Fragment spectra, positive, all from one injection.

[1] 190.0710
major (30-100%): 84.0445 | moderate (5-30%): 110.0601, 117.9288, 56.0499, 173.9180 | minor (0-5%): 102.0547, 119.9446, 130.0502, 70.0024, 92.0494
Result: Ion C7H12NO5+, likely [M+H]+ of C7H11NO5; structure open. Likely class: Carboxylic acids and derivatives. Estimated probability 0.92.
Chance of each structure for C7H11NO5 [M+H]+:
N-acetyl-dl-glutamic acid, CC(=O)NC(CCC(=O)O)C(=O)O 0.23
5-acetyloxy-2-amino-5-oxopentanoic acid, CC(=O)OC(=O)CCC(N)C(=O)O 0.09
not listed 0.68

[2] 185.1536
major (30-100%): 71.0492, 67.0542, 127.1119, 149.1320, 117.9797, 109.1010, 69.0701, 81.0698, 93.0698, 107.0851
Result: Ion C11H21O2+, likely [M+H]+ of C11H20O2; structure open. Estimated probability 0.89.

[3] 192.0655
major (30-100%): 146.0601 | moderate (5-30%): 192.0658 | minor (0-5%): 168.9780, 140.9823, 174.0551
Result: Ion C10H10NO3+, likely [M+H]+ of C10H9NO3; structure open. Estimated probability 0.98.
Chance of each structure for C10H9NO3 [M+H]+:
(2-oxo-2,3-dihydro-1H-indol-3-yl)acetic acid, O=C(O)CC1C(O)=Nc2ccccc21 0.22
3-oxo-2,4-dihydro-1H-quinoline-2-carboxylic acid, O=C(O)C1Nc2ccccc2CC1=O 0.06
2-oxo-1,2,3,4-tetrahydroquinoline-4-carboxylic acid, O=C(O)C1CC(O)=Nc2ccccc21 0.03
5-hydroxyindole-3-acetic acid, O=C(O)Cc1c[nH]c2ccc(O)cc12 0.03
not listed 0.66

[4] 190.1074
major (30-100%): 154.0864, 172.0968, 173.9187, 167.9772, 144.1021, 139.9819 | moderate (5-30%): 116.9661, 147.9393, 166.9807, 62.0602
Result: Ion formula C8H16NO4+; adduct and structure open. Estimated probability 1.00.

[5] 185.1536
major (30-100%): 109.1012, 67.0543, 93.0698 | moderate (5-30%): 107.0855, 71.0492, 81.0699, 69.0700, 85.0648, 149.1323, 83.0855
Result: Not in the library, but it fragments like FA 9:2 offset by +30.0470 = +C2H6. So [M+H]+ of C11H20O2. Treat the relationship as a lead only.

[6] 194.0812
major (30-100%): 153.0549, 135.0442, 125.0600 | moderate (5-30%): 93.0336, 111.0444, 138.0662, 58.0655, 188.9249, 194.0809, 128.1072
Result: Ion formula C10H12NO3+; adduct and structure open. Estimated probability 0.97.

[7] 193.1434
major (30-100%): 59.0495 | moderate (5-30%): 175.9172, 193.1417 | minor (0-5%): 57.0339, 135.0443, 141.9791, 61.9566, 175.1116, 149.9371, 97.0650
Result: Ion C9H21O4+, likely [M+H]+ of C9H20O4; structure open. Likely class: Organooxygen compounds. Estimated probability 0.95.
Chance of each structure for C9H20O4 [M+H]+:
2-[2-(2-hydroxypropoxy)propoxy]propan-1-ol, CC(O)COC(C)COC(C)CO 0.34
3-[3-(3-hydroxypropoxy)propoxy]propan-1-ol, OCCCOCCCOCCCO 0.28
1-[2-(2-hydroxypropoxy)propoxy]propan-2-ol, CC(O)COCC(C)OCC(C)O 0.05
not listed 0.33

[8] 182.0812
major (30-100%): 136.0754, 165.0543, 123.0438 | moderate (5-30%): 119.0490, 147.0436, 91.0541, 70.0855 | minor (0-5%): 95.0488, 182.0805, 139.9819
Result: Putatively Tyrosine (C9H11NO3, [M+H]+): NC(Cc1ccc(O)cc1)C(=O)O. Compound class: Organic acids and derivatives / Carboxylic acids and derivatives.

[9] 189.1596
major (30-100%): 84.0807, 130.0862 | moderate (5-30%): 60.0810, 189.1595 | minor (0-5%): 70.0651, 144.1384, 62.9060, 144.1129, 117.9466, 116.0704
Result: Ion formula C9H21N2O2+; adduct and structure open. Likely class: Carboxylic acids and derivatives. Estimated probability 1.00.

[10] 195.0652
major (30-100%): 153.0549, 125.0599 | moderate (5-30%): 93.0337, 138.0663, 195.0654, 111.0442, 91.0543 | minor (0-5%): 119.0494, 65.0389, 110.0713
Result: Tentative: Vanillin acetate (C10H10O4, [M+H]+), COc1cc(C=O)ccc1OC(C)=O, or a close isomer. Belongs to Phenol esters.

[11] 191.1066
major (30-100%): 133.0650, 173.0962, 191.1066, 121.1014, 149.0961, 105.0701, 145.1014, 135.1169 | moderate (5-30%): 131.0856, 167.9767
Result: Ion formula C12H15O2+; adduct and structure open. Estimated probability 1.00.
Chance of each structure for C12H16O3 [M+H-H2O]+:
CC(=O)CCCC=CC1CC=CC(=O)O1 (in silico) 0.04
1-[(2R,5S)-5-(furan-3-yl)-2-methyloxolan-2-yl]propan-2-one, CC(=O)CC1(C)CCC(c2ccoc2)O1 0.04
2-[4-oxo-5-[(Z)-pent-2-enyl]cyclopent-2-en-1-yl]acetic acid, CCC=CCC1C(=O)C=CC1CC(=O)O 0.04
not listed 0.88

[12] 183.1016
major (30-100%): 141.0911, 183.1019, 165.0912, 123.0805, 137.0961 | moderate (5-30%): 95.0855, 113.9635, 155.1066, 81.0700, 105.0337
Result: Ion formula C10H15O3+; adduct and structure open. Estimated probability 1.00.

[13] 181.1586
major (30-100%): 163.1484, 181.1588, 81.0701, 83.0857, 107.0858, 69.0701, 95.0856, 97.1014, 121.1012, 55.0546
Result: Ion formula C12H21O+; adduct and structure open. Estimated probability 1.00.

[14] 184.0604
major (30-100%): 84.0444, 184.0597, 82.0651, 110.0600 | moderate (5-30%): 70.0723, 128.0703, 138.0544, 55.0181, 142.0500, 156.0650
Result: Ion formula C8H10NO4+; adduct and structure open. Estimated probability 0.99.

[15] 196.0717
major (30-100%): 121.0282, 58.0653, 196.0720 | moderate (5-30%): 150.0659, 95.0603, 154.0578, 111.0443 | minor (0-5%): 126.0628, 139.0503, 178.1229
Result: Ion C8H10N3O3+, likely [M+H]+ of C8H9N3O3; structure open. Estimated probability 0.82.

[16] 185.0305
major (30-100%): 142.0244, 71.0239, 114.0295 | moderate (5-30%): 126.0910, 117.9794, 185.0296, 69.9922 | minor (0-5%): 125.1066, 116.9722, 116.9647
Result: Ion C5H5N4O4+, likely [M+H]+ of C5H4N4O4; structure open. Likely class: Imidazopyrimidines. Estimated probability 0.96.
Chance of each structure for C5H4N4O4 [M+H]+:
5-Hydroxyisourate, O=C1N=C(O)C2(O)NC(O)=NC2=N1 0.36
1,3,6,8-Tetraazaspiro[4.4]nonane-2,4,7,9-tetrone, O=C1NC(=O)C2(N1)NC(=O)NC2=O 0.22
4-hydroxy-3,9-dihydropurine-2,6,8-trione, O=C1N=C2C(=O)NC(=O)NC2(O)N1 0.10
O=C1NC(=O)C23NC(=O)NC2(N1)O3 0.07
8,8-dihydroxy-3H-purine-2,6-dione, O=c1[nH]c(=O)c2c([nH]1)=NC(O)(O)N=2 0.07
not listed 0.18

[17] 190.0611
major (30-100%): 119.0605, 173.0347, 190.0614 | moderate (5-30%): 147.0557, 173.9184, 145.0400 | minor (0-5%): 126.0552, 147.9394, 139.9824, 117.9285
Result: Ion C9H8N3O2+, likely [M+H]+ of C9H7N3O2; structure open. Estimated probability 0.97.

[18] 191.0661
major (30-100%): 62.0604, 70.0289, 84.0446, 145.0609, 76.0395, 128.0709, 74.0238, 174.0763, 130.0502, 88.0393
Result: Ion C6H11N2O5+, likely [M+H]+ of C6H10N2O5; structure open. Estimated probability 0.95.
Chance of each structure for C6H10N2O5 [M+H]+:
H-ASP(GLY-OH)-OH, NC(CC(=O)NCC(=O)O)C(=O)O 0.31
NC(CC(=O)O)C(=O)NCC(=O)O 0.07
not listed 0.62

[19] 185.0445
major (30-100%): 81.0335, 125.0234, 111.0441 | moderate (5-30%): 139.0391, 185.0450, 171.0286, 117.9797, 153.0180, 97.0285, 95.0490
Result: Ion C8H9O5+, likely [M+H]+ of C8H8O5; structure open. Estimated probability 0.82.

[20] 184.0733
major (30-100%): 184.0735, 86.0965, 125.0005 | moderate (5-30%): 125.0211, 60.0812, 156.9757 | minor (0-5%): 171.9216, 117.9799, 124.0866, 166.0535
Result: Level 2: Phosphocholine | C5H15NO4P | [M]+ | C(COP(=O)(O)O)[N+](C)(C)C. (Organonitrogen compounds).

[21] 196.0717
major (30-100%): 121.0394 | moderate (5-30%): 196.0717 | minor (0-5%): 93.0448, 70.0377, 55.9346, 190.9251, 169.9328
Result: Ion C8H10N3O3+, likely [M+H]+ of C8H9N3O3; structure open. Likely class: Carboxylic acids and derivatives. Estimated probability 0.98.
Chance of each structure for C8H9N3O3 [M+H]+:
O=C(O)CNC(=O)C=Cc1cnc[nH]1 (in silico) 0.15
not listed 0.85

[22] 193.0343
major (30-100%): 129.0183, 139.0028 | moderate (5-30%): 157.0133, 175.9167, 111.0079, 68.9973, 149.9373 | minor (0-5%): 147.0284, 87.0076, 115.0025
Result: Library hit: Citric acid; C6H8O7; [M+H]+; O=C(O)CC(O)(CC(=O)O)C(=O)O. (Organic acids and derivatives > Carboxylic acids and derivatives).

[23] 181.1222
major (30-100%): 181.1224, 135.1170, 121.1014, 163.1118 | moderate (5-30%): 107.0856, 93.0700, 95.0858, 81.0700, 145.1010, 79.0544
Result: Tentative: Dihydroactinidiolide (C11H16O2, [M+H]+), CC1(C)CCCC2(C)OC(=O)C=C12, or a close isomer. Compound class: Organoheterocyclic compounds > Benzofurans.

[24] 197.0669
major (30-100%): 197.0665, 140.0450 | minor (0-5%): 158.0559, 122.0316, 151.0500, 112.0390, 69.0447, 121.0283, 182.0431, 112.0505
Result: [M+H]+, C7H8N4O3, c12c(=O)n(C)c(=O)[nH]c1[nH]c(=O)n2C, 1,7-dimethyluric acid [level 2]. Belongs to Organoheterocyclic compounds / Imidazopyrimidines.

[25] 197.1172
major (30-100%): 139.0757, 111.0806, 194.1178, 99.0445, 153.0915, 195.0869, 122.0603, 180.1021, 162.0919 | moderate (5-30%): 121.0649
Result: Ion formula C11H17O3+; adduct and structure open. Estimated probability 0.97.

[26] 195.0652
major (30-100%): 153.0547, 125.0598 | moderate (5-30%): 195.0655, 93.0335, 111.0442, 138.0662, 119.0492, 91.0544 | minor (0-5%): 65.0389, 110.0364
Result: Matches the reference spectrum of Vanillin acetate. Formula C10H10O4, ion [M+H]+, structure COc1cc(C=O)ccc1OC(C)=O. Belongs to Benzenoids > Phenol esters.

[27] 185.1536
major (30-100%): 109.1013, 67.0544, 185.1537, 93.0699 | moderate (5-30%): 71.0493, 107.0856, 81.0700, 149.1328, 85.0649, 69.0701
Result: Ion C11H21O2+, likely [M+H]+ of C11H20O2; structure open. Estimated probability 0.90.

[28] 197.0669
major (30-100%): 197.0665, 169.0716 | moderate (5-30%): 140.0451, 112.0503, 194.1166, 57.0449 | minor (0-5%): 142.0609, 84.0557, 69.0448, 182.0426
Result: Putatively 1,3-dimethyluric acid (C7H8N4O3, [M+H]+): Cn1c(=O)c2nc(O)[nH]c2n(C)c1=O. (Imidazopyrimidines).

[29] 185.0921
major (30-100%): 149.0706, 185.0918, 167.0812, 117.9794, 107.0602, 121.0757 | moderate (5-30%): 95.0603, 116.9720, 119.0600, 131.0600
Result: Ion C8H13N2O3+, likely [M+H]+ of C8H12N2O3; structure open. Likely class: Diazines. Estimated probability 0.96.
Chance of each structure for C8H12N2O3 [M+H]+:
4-pyrazin-2-ylbutane-1,2,3-triol, OCC(O)C(O)Cc1cnccn1 0.37
3-[3-(hydroxymethyl)pyrazin-2-yl]propane-1,2-diol, OCc1nccnc1CC(O)CO 0.18
not listed 0.45

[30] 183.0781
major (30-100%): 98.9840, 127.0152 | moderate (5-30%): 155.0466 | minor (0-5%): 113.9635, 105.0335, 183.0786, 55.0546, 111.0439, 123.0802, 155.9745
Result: C6H15O4P, seen as [M+H]+; assigned to Triethyl phosphate, CCOP(=O)(OCC)OCC. Likely class: Organic phosphoric acids and derivatives. Estimated probability 0.98.
Chance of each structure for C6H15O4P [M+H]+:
Triethyl phosphate, CCOP(=O)(OCC)OCC 0.98
not listed 0.02

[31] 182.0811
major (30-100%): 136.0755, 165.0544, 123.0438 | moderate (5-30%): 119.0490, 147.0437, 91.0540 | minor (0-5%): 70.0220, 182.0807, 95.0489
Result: Tyrosine, C9H11NO3, [M+H]+, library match (level 2). SMILES NC(Cc1ccc(O)cc1)C(=O)O. Compound class: Organic acids and derivatives / Carboxylic acids and derivatives.

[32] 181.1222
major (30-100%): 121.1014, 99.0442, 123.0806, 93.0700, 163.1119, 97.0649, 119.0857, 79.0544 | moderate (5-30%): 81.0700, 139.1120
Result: Ion formula C11H17O2+; adduct and structure open. Estimated probability 1.00.

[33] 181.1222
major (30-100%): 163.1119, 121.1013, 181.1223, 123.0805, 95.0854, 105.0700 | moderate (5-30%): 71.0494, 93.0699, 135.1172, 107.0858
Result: Ion formula C11H17O2+; adduct and structure open. Estimated probability 1.00.

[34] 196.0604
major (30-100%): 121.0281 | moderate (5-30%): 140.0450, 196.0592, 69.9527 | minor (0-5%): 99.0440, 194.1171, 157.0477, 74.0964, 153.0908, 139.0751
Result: Ion formula C9H10NO4+; adduct and structure open. Estimated probability 0.94.

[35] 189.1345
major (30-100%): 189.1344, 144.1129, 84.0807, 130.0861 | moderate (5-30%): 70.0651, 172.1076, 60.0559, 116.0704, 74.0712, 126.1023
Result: Ion formula C7H17N4O2+; adduct and structure open. Likely class: Carboxylic acids and derivatives. Estimated probability 1.00.

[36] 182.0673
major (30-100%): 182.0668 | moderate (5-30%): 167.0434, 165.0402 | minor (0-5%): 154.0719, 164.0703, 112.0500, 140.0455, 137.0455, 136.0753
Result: Ion C6H8N5O2+, likely [M+H]+ of C6H7N5O2; structure open. Estimated probability 0.96.
Chance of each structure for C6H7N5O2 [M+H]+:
2-imino-7-methyl-3H-purine-6,8-diol, Cn1c(=O)[nH]c2[nH]c(N)nc(=O)c21 0.07
2-amino-8-methoxy-1,7-dihydropurin-6-one, COc1nc2nc(N)[nH]c(=O)c2[nH]1 0.04
not listed 0.89

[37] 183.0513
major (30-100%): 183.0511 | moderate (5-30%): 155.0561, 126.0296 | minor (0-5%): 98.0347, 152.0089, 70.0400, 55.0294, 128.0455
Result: Ion C6H7N4O3+, likely [M+H]+ of C6H6N4O3; structure open. Likely class: Imidazopyrimidines. Estimated probability 0.98.
Chance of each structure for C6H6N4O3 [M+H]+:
1-methyluric acid, Cn1c(=O)[nH]c2[nH]c(=O)[nH]c2c1=O 0.36
3-methyl-4,9-dihydropurine-2,6,8-trione, CN1C(=O)NC(=O)C2=NC(=O)NC21 0.28
CN1C(=O)NC(=N)C(=NC=O)C1=O 0.17
2-methoxy-7,9-dihydro-1H-purine-6,8-dione, COc1nc2[nH]c(=O)[nH]c2c(=O)[nH]1 0.08
not listed 0.11

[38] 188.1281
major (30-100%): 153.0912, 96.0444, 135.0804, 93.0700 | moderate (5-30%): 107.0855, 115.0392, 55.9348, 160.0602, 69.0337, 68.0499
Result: Ion formula C9H18NO3+; adduct and structure open. Estimated probability 1.00.
